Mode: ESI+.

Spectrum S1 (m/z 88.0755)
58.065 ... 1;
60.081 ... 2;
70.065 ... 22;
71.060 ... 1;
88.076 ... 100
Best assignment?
Likely formula C4H9NO ([M+H]+, ion C4H10NO+). tR 24.0 min.
Peak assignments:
60.081 = C3H10N+ (CO lost)
70.065 = C4H8N+ (H2O lost)
88.076 = C4H10NO+ precursor
Candidates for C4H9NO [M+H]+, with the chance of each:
Morpholine, C1COCCN1, p=0.32
2-(1-Aziridinyl)ethanol, OCCN1CC1, p=0.09
Dimethylacetamide, CC(=O)N(C)C, p=0.04
not listed, p=0.55

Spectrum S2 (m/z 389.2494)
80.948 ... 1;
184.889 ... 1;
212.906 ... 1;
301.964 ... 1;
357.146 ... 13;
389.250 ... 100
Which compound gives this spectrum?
No annotation. tR 24.0 min.

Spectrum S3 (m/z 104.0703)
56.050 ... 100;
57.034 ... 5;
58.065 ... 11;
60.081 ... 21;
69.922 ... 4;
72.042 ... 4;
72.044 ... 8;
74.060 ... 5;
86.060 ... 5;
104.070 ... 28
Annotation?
Ion formula C4H10NO2+; adduct and structure open. tR 24.0 min.
Peak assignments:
56.050 = C3H6N+ (CH4O2 lost)
57.034 = C3H5O+ (CH5NO lost)
58.065 = C3H8N+ (CH2O2 lost)
60.081 = C3H10N+ (CO2 lost)
72.044 = C3H6NO+ (CH4O lost)
74.060 = C3H8NO+ (CH2O lost)
86.060 = C4H8NO+ (H2O lost)
104.070 = C4H10NO2+ precursor

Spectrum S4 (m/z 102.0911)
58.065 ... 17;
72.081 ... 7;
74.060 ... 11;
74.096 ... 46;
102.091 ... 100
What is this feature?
Ion formula C5H12NO+; adduct and structure open. tR 24.1 min.
Peak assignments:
58.065 = C3H8N+ (C2H4O lost)
72.081 = C4H10N+ (CH2O lost)
74.060 = C3H8NO+ (C2H4 lost)
74.096 = C4H12N+ (CO lost)
102.091 = C5H12NO+ precursor

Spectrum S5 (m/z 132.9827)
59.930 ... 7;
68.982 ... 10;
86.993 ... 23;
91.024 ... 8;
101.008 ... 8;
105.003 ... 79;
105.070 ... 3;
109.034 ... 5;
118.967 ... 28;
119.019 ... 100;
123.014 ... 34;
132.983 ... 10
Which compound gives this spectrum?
No annotation. tR 24.2 min.

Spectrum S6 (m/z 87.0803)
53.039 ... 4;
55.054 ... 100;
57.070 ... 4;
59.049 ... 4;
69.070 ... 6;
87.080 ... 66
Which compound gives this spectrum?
Likely formula C5H10O ([M+H]+, ion C5H11O+). tR 24.2 min.
Peak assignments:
55.054 = C4H7+ (CH4O lost)
69.070 = C5H9+ (H2O lost)
87.080 = C5H11O+ precursor
Candidates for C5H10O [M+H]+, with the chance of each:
Pentanal, CCCCC=O, p=0.06
2-Pentanone, CCCC(C)=O, p=0.05
Isovaleraldehyde, CC(C)CC=O, p=0.05
not listed, p=0.84

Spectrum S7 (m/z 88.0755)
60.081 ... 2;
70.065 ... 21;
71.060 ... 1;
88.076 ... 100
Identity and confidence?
Likely formula C4H9NO ([M+H]+, ion C4H10NO+). tR 24.2 min.
Peak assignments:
60.081 = C3H10N+ (CO lost)
70.065 = C4H8N+ (H2O lost)
88.076 = C4H10NO+ precursor
Candidates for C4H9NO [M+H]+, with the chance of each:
Morpholine, C1COCCN1, p=0.32
2-(1-Aziridinyl)ethanol, OCCN1CC1, p=0.09
Dimethylacetamide, CC(=O)N(C)C, p=0.04
not listed, p=0.55

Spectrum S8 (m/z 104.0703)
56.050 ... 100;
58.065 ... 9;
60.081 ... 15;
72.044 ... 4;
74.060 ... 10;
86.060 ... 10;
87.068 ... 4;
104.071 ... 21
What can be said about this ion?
Ion formula C4H10NO2+; adduct and structure open. tR 24.2 min.
Peak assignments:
56.050 = C3H6N+ (CH4O2 lost)
58.065 = C3H8N+ (CH2O2 lost)
60.081 = C3H10N+ (CO2 lost)
72.044 = C3H6NO+ (CH4O lost)
74.060 = C3H8NO+ (CH2O lost)
86.060 = C4H8NO+ (H2O lost)
104.071 = C4H10NO2+ precursor

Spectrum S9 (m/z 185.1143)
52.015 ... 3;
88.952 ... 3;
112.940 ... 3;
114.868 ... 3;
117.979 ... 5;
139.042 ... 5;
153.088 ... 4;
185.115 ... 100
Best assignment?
Unknown. tR 24.2 min.

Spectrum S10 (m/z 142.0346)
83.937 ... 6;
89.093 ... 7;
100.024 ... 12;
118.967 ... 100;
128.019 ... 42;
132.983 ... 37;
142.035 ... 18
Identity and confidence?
Not annotated. tR 24.3 min.

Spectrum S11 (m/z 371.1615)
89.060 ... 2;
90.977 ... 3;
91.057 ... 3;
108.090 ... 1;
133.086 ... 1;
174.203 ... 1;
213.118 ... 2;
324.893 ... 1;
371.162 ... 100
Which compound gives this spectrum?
No annotation. tR 24.3 min.

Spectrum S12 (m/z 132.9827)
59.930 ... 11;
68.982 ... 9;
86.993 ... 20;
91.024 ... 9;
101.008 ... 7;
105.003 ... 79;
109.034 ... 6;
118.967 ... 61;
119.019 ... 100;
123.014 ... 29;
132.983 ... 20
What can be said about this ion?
No annotation. tR 24.3 min.

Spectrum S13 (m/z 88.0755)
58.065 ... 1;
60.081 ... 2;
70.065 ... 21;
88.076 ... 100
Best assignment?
Likely formula C4H9NO ([M+H]+, ion C4H10NO+). tR 24.4 min.
Peak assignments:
60.081 = C3H10N+ (CO lost)
70.065 = C4H8N+ (H2O lost)
88.076 = C4H10NO+ precursor
Candidates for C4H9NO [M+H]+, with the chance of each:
Morpholine, C1COCCN1, p=0.32
2-(1-Aziridinyl)ethanol, OCCN1CC1, p=0.09
Dimethylacetamide, CC(=O)N(C)C, p=0.04
not listed, p=0.55

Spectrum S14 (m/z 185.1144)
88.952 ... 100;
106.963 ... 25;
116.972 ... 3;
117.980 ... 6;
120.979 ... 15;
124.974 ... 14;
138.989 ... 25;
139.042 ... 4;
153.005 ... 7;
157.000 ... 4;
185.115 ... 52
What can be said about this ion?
Unassigned. tR 24.4 min.

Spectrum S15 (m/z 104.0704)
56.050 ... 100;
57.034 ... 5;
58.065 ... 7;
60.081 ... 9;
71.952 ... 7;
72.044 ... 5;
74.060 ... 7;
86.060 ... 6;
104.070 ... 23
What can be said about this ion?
Ion formula C4H10NO2+; adduct and structure open. tR 24.4 min.
Peak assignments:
56.050 = C3H6N+ (CH4O2 lost)
57.034 = C3H5O+ (CH5NO lost)
58.065 = C3H8N+ (CH2O2 lost)
60.081 = C3H10N+ (CO2 lost)
72.044 = C3H6NO+ (CH4O lost)
74.060 = C3H8NO+ (CH2O lost)
86.060 = C4H8NO+ (H2O lost)
104.070 = C4H10NO2+ precursor

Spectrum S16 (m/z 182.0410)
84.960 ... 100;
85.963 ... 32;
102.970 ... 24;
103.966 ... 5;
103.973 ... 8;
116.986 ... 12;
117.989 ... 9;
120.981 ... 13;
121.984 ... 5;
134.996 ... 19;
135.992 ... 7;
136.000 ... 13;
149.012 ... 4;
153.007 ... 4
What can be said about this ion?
Unknown. tR 24.5 min.

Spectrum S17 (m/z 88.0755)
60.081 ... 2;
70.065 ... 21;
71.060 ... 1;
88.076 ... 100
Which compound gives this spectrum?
Likely formula C4H9NO ([M+H]+, ion C4H10NO+). tR 24.6 min.
Peak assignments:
60.081 = C3H10N+ (CO lost)
70.065 = C4H8N+ (H2O lost)
88.076 = C4H10NO+ precursor
Candidates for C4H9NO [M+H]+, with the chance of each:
Morpholine, C1COCCN1, p=0.33
2-(1-Aziridinyl)ethanol, OCCN1CC1, p=0.06
not listed, p=0.61

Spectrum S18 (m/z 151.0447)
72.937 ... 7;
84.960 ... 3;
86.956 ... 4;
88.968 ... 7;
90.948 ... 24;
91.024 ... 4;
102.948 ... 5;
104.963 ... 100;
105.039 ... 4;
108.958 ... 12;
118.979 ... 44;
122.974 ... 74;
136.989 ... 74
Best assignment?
No annotation. tR 24.6 min.

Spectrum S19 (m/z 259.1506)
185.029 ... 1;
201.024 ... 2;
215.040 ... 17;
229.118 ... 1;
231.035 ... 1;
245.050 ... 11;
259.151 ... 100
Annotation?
Unassigned. tR 24.7 min.

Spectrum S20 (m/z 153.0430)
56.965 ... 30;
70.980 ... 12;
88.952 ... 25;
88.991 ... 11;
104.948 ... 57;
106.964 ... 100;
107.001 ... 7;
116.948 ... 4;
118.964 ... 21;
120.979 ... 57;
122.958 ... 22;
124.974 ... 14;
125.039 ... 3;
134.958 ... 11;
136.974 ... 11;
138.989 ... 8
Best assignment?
Not annotated. tR 24.7 min.

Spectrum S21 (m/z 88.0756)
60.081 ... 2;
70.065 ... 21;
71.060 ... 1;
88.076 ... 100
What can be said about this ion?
Ion formula C4H10NO+; adduct and structure open. tR 24.7 min.
Peak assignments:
60.081 = C3H10N+ (CO lost)
70.065 = C4H8N+ (H2O lost)
88.076 = C4H10NO+ precursor
Candidates, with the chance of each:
Diethanolamine, OCCNCCO as [M+H-H2O]+, p=0.28
1,2-dimethylaziridin-2-ol, CN1CC1(C)O as [M+H]+, p=0.05
2-(1-Aziridinyl)ethanol, OCCN1CC1 as [M+H]+, p=0.04
not listed, p=0.63

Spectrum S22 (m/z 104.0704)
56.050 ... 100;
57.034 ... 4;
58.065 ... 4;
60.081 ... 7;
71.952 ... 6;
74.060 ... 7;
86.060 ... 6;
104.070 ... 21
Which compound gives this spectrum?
Ion formula C4H10NO2+; adduct and structure open. tR 24.8 min.
Peak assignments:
56.050 = C3H6N+ (CH4O2 lost)
57.034 = C3H5O+ (CH5NO lost)
60.081 = C3H10N+ (CO2 lost)
74.060 = C3H8NO+ (CH2O lost)
86.060 = C4H8NO+ (H2O lost)
104.070 = C4H10NO2+ precursor

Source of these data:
MS platform: Q Exactive HF
Method: LC-HRMS Q Exactive HF, positive mode
Setting: river, Luxembourg monitoring
Extract: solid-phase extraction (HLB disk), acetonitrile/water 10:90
Material: river surface water
Dataset: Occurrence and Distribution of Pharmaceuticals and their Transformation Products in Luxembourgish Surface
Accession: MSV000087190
